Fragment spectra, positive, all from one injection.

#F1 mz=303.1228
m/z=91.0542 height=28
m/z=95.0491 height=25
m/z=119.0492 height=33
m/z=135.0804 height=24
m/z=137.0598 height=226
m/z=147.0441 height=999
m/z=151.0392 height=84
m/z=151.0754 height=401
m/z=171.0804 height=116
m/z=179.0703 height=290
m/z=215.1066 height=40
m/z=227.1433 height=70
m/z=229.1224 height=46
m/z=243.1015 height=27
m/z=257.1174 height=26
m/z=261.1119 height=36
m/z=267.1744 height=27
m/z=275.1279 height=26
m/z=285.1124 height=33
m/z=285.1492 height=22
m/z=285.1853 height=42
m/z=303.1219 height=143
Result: Likely formula C17H18O5 ([M+H]+, ion C17H19O5+). Observed at 430 s.
Possible structures for C17H18O5 [M+H]+ (probability): 1,2-bis(4-hydroxy-3-methoxyphenyl)propan-1-one, COc1cc(C(=O)C(C)c2ccc(O)c(OC)c2)ccc1O 0.16; other 0.84
Peak formulas, by exact mass: 137.0598: C8H9O2+; 147.0441: C9H7O2+; 151.0392: C8H7O3+; 151.0754: C9H11O2+; 171.0804: C12H11O+; 179.0703: C10H11O3+; 215.1066: C14H15O2+ loss of C3H4O3; 229.1224: C15H17O2+ loss of C2H2O3; 303.1219: C17H19O5+ precursor

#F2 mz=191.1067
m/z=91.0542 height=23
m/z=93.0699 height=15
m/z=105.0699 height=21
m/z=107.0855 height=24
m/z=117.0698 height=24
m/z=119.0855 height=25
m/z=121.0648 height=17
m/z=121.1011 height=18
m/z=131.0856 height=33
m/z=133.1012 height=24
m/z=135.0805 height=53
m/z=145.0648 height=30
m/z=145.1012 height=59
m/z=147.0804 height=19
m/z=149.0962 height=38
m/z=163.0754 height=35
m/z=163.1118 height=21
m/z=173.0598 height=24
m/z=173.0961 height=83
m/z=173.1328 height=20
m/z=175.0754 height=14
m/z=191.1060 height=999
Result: The ion is C12H15O2+. Observed at 433 s.
Peak formulas, by exact mass: 91.0542: C7H7+; 93.0699: C7H9+ loss of C5H6O2; 105.0699: C8H9+ loss of C4H6O2; 107.0855: C8H11+ loss of C4H4O2; 117.0698: C9H9+ loss of C3H6O2; 119.0855: C9H11+ loss of C3H4O2; 121.0648: C8H9O+ loss of C4H6O; 121.1011: C9H13+ loss of C3H2O2; 131.0856: C10H11+ loss of C2H4O2; 133.1012: C10H13+ loss of C2H2O2; 135.0805: C9H11O+ loss of C3H4O; 145.0648: C10H9O+ loss of C2H6O; 145.1012: C11H13+ loss of CH2O2; 147.0804: C10H11O+ loss of C2H4O; 149.0962: C10H13O+ loss of C2H2O; 163.0754: C10H11O2+ loss of C2H4; 163.1118: C11H15O+ loss of CO; 173.0961: C12H13O+ loss of H2O; 175.0754: C11H11O2+ loss of CH4; 191.1060: C12H15O2+ precursor

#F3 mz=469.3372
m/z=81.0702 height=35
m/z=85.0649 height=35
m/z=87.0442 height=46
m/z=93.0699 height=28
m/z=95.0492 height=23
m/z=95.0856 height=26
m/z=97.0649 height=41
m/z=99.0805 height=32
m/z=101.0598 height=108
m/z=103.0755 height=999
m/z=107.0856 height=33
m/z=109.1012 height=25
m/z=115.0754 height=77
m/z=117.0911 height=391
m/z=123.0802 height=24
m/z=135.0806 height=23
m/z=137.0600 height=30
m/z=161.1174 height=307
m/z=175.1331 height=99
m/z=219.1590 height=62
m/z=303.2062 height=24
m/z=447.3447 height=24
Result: The ion is C23H49O9+. Observed at 426 s.
Peak formulas, by exact mass: 87.0442: C4H7O2+; 97.0649: C6H9O+; 101.0598: C5H9O2+; 103.0755: C5H11O2+; 115.0754: C6H11O2+; 117.0911: C6H13O2+; 161.1174: C8H17O3+; 175.1331: C9H19O3+; 219.1590: C11H23O4+

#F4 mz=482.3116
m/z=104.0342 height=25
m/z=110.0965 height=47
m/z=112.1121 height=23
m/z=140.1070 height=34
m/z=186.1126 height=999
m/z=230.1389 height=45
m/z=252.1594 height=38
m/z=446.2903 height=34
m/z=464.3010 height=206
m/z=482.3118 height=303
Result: The ion is C26H44NO7+. Observed at 429 s.
Peak formulas, by exact mass: 110.0965: C7H12N+; 186.1126: C9H16NO3+; 230.1389: C11H20NO4+; 464.3010: C26H42NO6+ loss of H2O; 482.3118: C26H44NO7+ precursor

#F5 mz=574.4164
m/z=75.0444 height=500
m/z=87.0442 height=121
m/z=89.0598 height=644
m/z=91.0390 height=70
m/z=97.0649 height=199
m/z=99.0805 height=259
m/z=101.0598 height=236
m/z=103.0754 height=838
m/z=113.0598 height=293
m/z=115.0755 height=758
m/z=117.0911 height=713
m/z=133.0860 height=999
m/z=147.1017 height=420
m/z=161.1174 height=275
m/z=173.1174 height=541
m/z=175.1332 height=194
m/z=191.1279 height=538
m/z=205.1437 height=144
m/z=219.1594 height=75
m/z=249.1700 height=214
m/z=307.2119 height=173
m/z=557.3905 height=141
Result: Likely formula C27H56O11 ([M+NH4]+, ion C27H60NO11+). Observed at 429 s.
Peak formulas, by exact mass: 75.0444: C3H7O2+; 87.0442: C4H7O2+; 89.0598: C4H9O2+; 91.0390: C3H7O3+; 97.0649: C6H9O+; 99.0805: C6H11O+; 101.0598: C5H9O2+; 103.0754: C5H11O2+; 113.0598: C6H9O2+; 115.0755: C6H11O2+; 117.0911: C6H13O2+; 133.0860: C6H13O3+; 147.1017: C7H15O3+; 161.1174: C8H17O3+; 173.1174: C9H17O3+; 175.1332: C9H19O3+; 191.1279: C9H19O4+; 205.1437: C10H21O4+; 219.1594: C11H23O4+; 249.1700: C12H25O5+; 307.2119: C15H31O6+; 557.3905: C27H57O11+ loss of NH3

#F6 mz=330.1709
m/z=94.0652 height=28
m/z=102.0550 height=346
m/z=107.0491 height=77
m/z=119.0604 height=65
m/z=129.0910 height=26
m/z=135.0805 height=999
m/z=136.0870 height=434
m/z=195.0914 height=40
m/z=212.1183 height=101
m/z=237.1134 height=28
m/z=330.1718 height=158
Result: Likely formula C19H23NO4 ([M+H]+, ion C19H24NO4+). Observed at 433 s.
Possible structures for C19H23NO4 [M+H]+ (probability): CC(C)(c1ccc(O)cc1)c1ccc(OCC(O)CNC=O)cc1 (in silico) 0.20; other 0.80
Peak formulas, by exact mass: 102.0550: C4H8NO2+; 107.0491: C7H7O+; 135.0805: C9H11O+; 330.1718: C19H24NO4+ precursor

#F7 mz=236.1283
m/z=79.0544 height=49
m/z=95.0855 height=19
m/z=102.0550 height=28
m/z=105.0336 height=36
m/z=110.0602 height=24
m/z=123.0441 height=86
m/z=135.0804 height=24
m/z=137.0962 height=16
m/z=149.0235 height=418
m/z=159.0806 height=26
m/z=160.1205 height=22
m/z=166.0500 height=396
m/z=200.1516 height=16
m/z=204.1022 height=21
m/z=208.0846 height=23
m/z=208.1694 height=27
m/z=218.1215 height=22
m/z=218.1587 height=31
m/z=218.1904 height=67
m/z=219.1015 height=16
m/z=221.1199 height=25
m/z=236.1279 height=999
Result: Likely formula C13H17NO3 ([M+H]+, ion C13H18NO3+). Observed at 431 s.
Peak formulas, by exact mass: 79.0544: C6H7+; 95.0855: C7H11+; 102.0550: C4H8NO2+; 105.0336: C7H5O+; 110.0602: C6H8NO+; 123.0441: C7H7O2+; 135.0804: C9H11O+; 149.0235: C8H5O3+ loss of C5H13N; 159.0806: C11H11O+ loss of C2H7NO2; 166.0500: C8H8NO3+ loss of C5H10; 204.1022: C12H14NO2+ loss of CH4O; 236.1279: C13H18NO3+ precursor

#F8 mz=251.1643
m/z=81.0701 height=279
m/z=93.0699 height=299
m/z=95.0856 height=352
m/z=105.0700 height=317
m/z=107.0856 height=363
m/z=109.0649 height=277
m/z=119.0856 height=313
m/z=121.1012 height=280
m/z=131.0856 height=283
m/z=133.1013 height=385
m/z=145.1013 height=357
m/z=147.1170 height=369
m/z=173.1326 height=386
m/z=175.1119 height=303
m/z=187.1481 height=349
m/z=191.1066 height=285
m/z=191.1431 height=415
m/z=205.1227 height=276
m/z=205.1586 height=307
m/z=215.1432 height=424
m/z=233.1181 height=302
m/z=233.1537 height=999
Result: Likely formula C15H22O3 ([M+H]+, ion C15H23O3+). Observed at 432 s.
Peak formulas, by exact mass: 81.0701: C6H9+; 93.0699: C7H9+; 95.0856: C7H11+; 105.0700: C8H9+; 107.0856: C8H11+; 109.0649: C7H9O+; 119.0856: C9H11+; 121.1012: C9H13+; 131.0856: C10H11+; 133.1013: C10H13+; 145.1013: C11H13+; 147.1170: C11H15+; 173.1326: C13H17+ loss of C2H6O3; 175.1119: C12H15O+ loss of C3H8O2; 187.1481: C14H19+ loss of CH2O2 + H2O; 191.1066: C12H15O2+ loss of C3H8O; 191.1431: C13H19O+ loss of C2H4O2; 205.1227: C13H17O2+ loss of C2H6O; 205.1586: C14H21O+ loss of CH2O2; 215.1432: C15H19O+ loss of 2 H2O; 233.1537: C15H21O2+ loss of H2O

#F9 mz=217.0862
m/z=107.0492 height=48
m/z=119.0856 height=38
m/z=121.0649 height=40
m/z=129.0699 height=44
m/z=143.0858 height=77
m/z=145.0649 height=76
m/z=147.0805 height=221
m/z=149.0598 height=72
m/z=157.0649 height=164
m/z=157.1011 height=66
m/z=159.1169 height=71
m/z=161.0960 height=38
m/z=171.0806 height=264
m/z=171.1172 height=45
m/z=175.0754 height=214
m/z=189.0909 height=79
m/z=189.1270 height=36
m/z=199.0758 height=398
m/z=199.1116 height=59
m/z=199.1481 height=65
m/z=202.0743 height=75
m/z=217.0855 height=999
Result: The ion is C13H13O3+. Observed at 435 s.
Peak formulas, by exact mass: 107.0492: C7H7O+; 119.0856: C9H11+ loss of C4H2O3; 121.0649: C8H9O+ loss of C5H4O2; 129.0699: C10H9+ loss of C3H4O3; 143.0858: C11H11+ loss of C2H2O3; 145.0649: C10H9O+ loss of C3H4O2; 147.0805: C10H11O+ loss of C3H2O2; 149.0598: C9H9O2+ loss of C4H4O; 157.0649: C11H9O+ loss of C2H4O2; 161.0960: C11H13O+ loss of C2O2; 171.0806: C12H11O+ loss of CH2O2; 175.0754: C11H11O2+ loss of C2H2O; 189.0909: C12H13O2+ loss of CO; 199.0758: C13H11O2+ loss of H2O; 217.0855: C13H13O3+ precursor

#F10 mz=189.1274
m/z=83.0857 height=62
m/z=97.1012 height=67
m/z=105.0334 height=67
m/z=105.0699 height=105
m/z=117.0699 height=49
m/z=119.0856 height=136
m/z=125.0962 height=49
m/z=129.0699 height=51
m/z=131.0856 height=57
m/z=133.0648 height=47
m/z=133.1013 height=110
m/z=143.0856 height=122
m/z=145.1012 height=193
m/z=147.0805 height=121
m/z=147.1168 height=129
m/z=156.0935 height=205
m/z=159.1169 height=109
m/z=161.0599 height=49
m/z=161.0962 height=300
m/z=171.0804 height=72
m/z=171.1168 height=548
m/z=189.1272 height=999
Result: The ion is C13H17O+. Observed at 433 s.
Peak formulas, by exact mass: 83.0857: C6H11+; 97.1012: C7H13+ loss of C6H4O; 105.0334: C7H5O+ loss of C6H12; 105.0699: C8H9+ loss of C5H8O; 117.0699: C9H9+ loss of C4H8O; 119.0856: C9H11+ loss of C4H6O; 125.0962: C8H13O+ loss of C5H4; 129.0699: C10H9+ loss of C3H8O; 131.0856: C10H11+ loss of C3H6O; 133.0648: C9H9O+ loss of C4H8; 133.1013: C10H13+ loss of C3H4O; 143.0856: C11H11+ loss of C2H6O; 145.1012: C11H13+ loss of C2H4O; 147.0805: C10H11O+ loss of C3H6; 147.1168: C11H15+ loss of C2H2O; 156.0935: C12H12+•; 159.1169: C12H15+ loss of CH2O; 161.0962: C11H13O+ loss of C2H4; 171.1168: C13H15+ loss of H2O; 189.1272: C13H17O+ precursor

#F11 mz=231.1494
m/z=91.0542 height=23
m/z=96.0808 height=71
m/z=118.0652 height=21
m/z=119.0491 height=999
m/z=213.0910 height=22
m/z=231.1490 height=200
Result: Likely formula C14H18N2O ([M+H]+, ion C14H19N2O+). Observed at 428 s.
Peak formulas, by exact mass: 96.0808: C6H10N+; 119.0491: C8H7O+; 231.1490: C14H19N2O+ precursor

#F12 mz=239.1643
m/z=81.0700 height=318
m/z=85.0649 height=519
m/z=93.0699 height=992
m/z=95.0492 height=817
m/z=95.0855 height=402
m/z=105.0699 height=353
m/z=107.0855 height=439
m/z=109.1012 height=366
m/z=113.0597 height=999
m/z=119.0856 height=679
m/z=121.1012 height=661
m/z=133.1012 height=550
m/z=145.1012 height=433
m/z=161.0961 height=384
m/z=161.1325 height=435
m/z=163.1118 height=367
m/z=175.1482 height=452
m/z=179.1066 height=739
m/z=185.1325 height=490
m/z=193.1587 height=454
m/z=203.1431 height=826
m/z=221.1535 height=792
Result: Not annotated. Observed at 434 s.

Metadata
Source given for the study: environmental samples
Mass spectrometer: Q Exactive
This injection: material: aerosol filter extract
Project: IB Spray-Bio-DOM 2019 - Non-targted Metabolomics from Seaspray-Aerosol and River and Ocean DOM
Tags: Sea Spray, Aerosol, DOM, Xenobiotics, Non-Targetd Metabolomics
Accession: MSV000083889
